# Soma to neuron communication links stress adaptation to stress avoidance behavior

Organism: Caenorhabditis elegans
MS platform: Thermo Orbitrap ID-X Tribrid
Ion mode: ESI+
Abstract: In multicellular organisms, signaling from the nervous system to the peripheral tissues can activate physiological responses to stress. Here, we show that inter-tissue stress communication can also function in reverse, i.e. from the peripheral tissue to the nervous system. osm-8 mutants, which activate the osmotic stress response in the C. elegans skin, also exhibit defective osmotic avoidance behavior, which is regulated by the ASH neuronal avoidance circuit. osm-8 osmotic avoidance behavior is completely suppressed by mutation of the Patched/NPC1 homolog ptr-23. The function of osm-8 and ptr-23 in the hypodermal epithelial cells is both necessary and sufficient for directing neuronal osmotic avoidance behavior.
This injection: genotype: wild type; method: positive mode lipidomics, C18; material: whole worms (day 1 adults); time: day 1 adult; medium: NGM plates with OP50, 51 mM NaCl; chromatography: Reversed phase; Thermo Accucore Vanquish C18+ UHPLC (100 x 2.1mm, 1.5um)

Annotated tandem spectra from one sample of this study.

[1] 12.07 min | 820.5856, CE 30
86.0966 7 C5H12N+
133.1786 4
146.9819 7
172.9578 4
184.0732 100 C5H15NO4P+
229.2202 4
351.1685 5
352.3976 4
389.4454 4
396.1910 5
818.0219 4
Likely formula C47H82NO8P ([M+H]+, ion C47H83NO8P+). Class: Glycerophospholipids.

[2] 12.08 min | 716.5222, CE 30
81.0698 8 C6H9+
83.0853 4
85.1011 4
95.0854 10 C7H11+
97.1010 3
109.1010 7 C8H13+
121.1009 2
123.1166 6 C9H15+
137.1325 3
239.2368 5 C16H31O+
263.2368 4 C18H31O+
306.2802 4
575.5034 100 C37H67O4+
576.5066 12
Level 3: PE 34:2 | C39H74NO8P | [M+H]+.

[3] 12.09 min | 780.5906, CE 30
86.0966 3
184.0732 100 C5H15NO4P+
185.0770 2
Ion formula C45H83NO7P+; adduct and structure open. Class: Glycerophospholipids.

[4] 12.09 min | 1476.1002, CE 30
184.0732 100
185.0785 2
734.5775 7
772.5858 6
No confident match or formula.

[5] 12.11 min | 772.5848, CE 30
86.0962 3
184.0733 100 C5H15NO4P+
Likely formula C43H82NO8P ([M+H]+, ion C43H83NO8P+). Class: Glycerophospholipids.

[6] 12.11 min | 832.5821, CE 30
121.1013 3
146.9816 97 C2H5NaO4P+
184.0730 30
185.0764 3
223.1566 2
342.0559 2
491.2594 5
627.5335 24 C41H71O4+
649.4044 2
649.5164 100
650.5159 8
773.5061 37 C43H75NaO8P+
832.5827 26 precursor
Likely formula C46H84NO8P ([M+Na]+, ion C46H84NNaO8P+). Class: Glycerophospholipids.

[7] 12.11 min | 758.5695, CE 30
81.0697 2
83.0857 3
95.0853 4
97.1009 4
109.1010 3
121.1016 4
146.9820 2
170.0572 10 C4H13NO4P+
184.0523 5
184.0731 100 C5H15NO4P+
589.5203 42 C41H67NO+•
590.5248 4
601.4266 3
Likely formula C42H80NO8P ([M+H]+, ion C42H81NO8P+). Class: Glycerophospholipids.
Candidates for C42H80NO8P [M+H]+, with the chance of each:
- PE-NMe2(20:2(11Z,14Z)/15:0), CCCCCC=CCC=CCCCCCCCCCC(=O)OCC(COP(=O)(O)OCCN(C)C)OC(=O)CCCCCCCCCCCCCC: 0.28
- PE-NMe2(15:0/20:2(11Z,14Z)), CCCCCC=CCC=CCCCCCCCCCC(=O)OC(COC(=O)CCCCCCCCCCCCCC)COP(=O)(O)OCCN(C)C: 0.24
- other: 0.48

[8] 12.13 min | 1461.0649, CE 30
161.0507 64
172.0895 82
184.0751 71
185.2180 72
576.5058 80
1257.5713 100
No confident match or formula.

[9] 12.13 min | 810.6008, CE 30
86.0963 3
184.0734 100 C5H15NO4P+
Likely formula C46H84NO8P ([M+H]+, ion C46H85NO8P+). Class: Glycerophospholipids.

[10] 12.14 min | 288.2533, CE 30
88.0756 49 C4H10NO+
106.0863 100 C4H12NO2+
190.9669 38
227.1994 38 C14H27O2+
Lauryl diethanolamide, CCCCCCCCCCCC(=O)N(CCO)CCO or a close isomer (C16H33NO3, [M+H]+). Class: Fatty Acyls.
Candidates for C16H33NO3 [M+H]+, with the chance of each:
- Lauryl diethanolamide, CCCCCCCCCCCC(=O)N(CCO)CCO: 0.16
- other: 0.84

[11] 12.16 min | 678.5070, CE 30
81.0699 5 C6H9+
83.0855 4 C6H11+
95.0858 7 C7H11+
109.1010 6 C8H13+
111.1170 6 C8H15+
239.2390 3
276.3209 3
369.8114 3
455.9677 4
537.4875 100 C34H65O4+
538.4922 4
Fragments are those of a phosphatidylethanolamine. Mass fits PE 31:0, C36H72NO8P, as [M+H]+.

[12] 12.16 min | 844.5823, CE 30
146.9816 89 C2H5NaO4P+
184.0739 9
189.9448 4
299.0411 3
394.8174 3
489.2397 5
639.5358 25 C45H69NO+•
661.5173 100
662.5231 11
785.5103 35
844.5817 24 precursor
Likely formula C47H84NO8P ([M+Na]+, ion C47H84NNaO8P+). Class: Glycerophospholipids.

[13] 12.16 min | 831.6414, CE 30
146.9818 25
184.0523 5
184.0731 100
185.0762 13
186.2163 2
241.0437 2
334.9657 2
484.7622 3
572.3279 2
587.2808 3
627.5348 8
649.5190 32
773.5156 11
Unassigned.

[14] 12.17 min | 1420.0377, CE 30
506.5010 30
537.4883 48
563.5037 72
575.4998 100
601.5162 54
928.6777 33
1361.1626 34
Unknown.

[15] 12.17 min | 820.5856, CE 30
86.0964 5 C5H12N+
95.0859 4
146.9812 7
184.0731 100 C5H15NO4P+
199.9418 3
651.5362 7
Likely formula C47H82NO8P ([M+H]+, ion C47H83NO8P+). Class: Glycerophospholipids.

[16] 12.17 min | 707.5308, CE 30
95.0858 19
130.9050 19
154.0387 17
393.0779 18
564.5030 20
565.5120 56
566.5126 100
Unknown.

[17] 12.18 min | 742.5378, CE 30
81.0697 9 C6H9+
83.0855 4 C6H11+
95.0853 9 C7H11+
97.1009 4 C7H13+
109.1009 7 C8H13+
121.1009 5 C9H13+
123.1165 4 C9H15+
135.1166 4
149.1323 3
263.2368 4 C18H31O+
265.2525 6 C18H33O+
306.2790 4
601.5185 100 C39H69O4+
602.5222 7
PE 36:3, C41H76NO8P, [M+H]+; phosphatidylethanolamine by its class-specific fragments.

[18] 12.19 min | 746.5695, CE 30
86.0962 3
184.0733 100 C5H15NO4P+
Likely formula C41H80NO8P ([M+H]+, ion C41H81NO8P+). Class: Glycerophospholipids.

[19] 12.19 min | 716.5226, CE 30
81.0700 8 C6H9+
83.0854 4 C6H11+
85.1012 3
95.0856 11 C7H11+
97.1011 4
109.1012 7 C8H13+
121.1008 2
123.1170 4 C9H15+
133.0854 2
135.1169 3
327.2900 4
575.3861 4
575.5032 100 C37H67O4+
576.5069 13
Lipid: PE 34:2 (C39H74NO8P, [M+H]+).

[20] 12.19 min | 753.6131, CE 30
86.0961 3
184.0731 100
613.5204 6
Unassigned.

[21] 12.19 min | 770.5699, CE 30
81.0701 9 C6H9+
123.1171 7 C9H15+
146.9821 13
148.0156 6 C4H7NO3P+
170.0579 22 C4H13NO4P+
184.0732 100 C5H15NO4P+
265.1304 6
265.2552 10
533.7916 7
601.5191 72 C39H69O4+
602.5106 7
[M+H]+ of PE 38:3, C43H80NO8P.

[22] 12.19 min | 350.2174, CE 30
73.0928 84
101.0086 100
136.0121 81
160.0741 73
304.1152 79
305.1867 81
No annotation.

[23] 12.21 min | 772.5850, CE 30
86.0963 3
184.0733 100 C5H15NO4P+
Likely formula C43H82NO8P ([M+H]+, ion C43H83NO8P+). Class: Glycerophospholipids.

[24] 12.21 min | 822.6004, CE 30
86.0963 3
184.0733 100 C5H15NO4P+
Tentative composition C47H85NO8P+.

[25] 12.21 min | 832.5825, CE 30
109.1015 3
146.9816 98 C2H5NaO4P+
184.0730 44
185.0769 9
503.1263 3
621.7059 3
627.5338 22 C41H71O4+
649.5159 100
650.5204 8
773.5076 39 C43H75NaO8P+
832.5807 24 precursor
Likely formula C46H84NO8P ([M+Na]+, ion C46H84NNaO8P+). Class: Glycerophospholipids.

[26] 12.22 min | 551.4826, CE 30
81.0700 73 C6H9+
95.0854 100 C7H11+
99.0441 81 C5H7O2+
109.1012 77 C8H13+
121.1012 62 C9H13+
123.1167 80 C9H15+
135.1166 65 C10H15+
149.1328 58 C11H17+
191.1786 58 C14H23+
479.7936 45
Precursor ion composition C38H63O2+; no structure assigned.

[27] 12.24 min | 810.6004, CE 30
86.0963 3
184.0733 100 C5H15NO4P+
Likely formula C46H84NO8P ([M+H]+, ion C46H85NO8P+). Class: Glycerophospholipids.

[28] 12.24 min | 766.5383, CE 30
81.0702 8 C6H9+
91.0542 11 C7H7+
95.0853 16 C7H11+
97.1008 8 C7H13+
117.0698 9 C9H9+
119.0859 8 C9H11+
121.1010 9 C9H13+
131.0851 8 C10H11+
159.1165 10 C12H15+
184.0740 22
339.2910 12 C24H37N+•
341.3057 38
625.5185 100 C41H69O4+
751.8105 8
Ion formula C43H77NO8P+; adduct and structure open. Class: Glycerophospholipids.

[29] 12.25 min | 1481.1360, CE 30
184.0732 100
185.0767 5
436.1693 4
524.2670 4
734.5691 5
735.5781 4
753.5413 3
No confident match or formula.

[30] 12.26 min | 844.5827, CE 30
131.9971 6
146.9815 79 C2H5NaO4P+
184.0734 14
196.8457 5
280.9921 6
353.3047 7 C22H41O3+
394.7113 5
639.5360 15 C45H69NO+•
661.5173 100
662.5267 7
785.5131 40
844.5811 25 precursor
Likely formula C47H84NO8P ([M+Na]+, ion C47H84NNaO8P+). Class: Glycerophospholipids.

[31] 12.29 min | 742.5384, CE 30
81.0697 8 C6H9+
83.0857 4
95.0856 12 C7H11+
97.1014 3
107.0858 3
109.1010 7 C8H13+
111.1167 3
121.1014 5 C9H13+
123.1169 4 C9H15+
135.1171 4
263.2375 4
265.2534 4
601.5189 100 C39H69O4+
602.5209 9
Fragments are those of a phosphatidylethanolamine. Mass fits PE 36:3, C41H76NO8P, as [M+H]+.

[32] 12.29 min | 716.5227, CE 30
81.0698 7 C6H9+
83.0854 5 C6H11+
95.0852 10 C7H11+
97.1008 5 C7H13+
109.1009 5 C8H13+
121.1009 6 C9H13+
135.1166 7 C10H15+
149.1322 4 C11H17+
233.2262 3
251.2356 4
294.2780 4 C19H36NO+
325.2738 4 C20H37O3+
575.5030 100 C37H67O4+
576.5061 13
Lipid: PE 34:2 (C39H74NO8P, [M+H]+).

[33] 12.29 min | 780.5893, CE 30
86.0964 4
105.8559 3
135.1153 3
184.0731 100 C5H15NO4P+
329.3563 4
639.5350 39 C42H71O4+
649.0099 4
Likely formula C45H82NO7P ([M+H]+, ion C45H83NO7P+). Class: Glycerophospholipids.
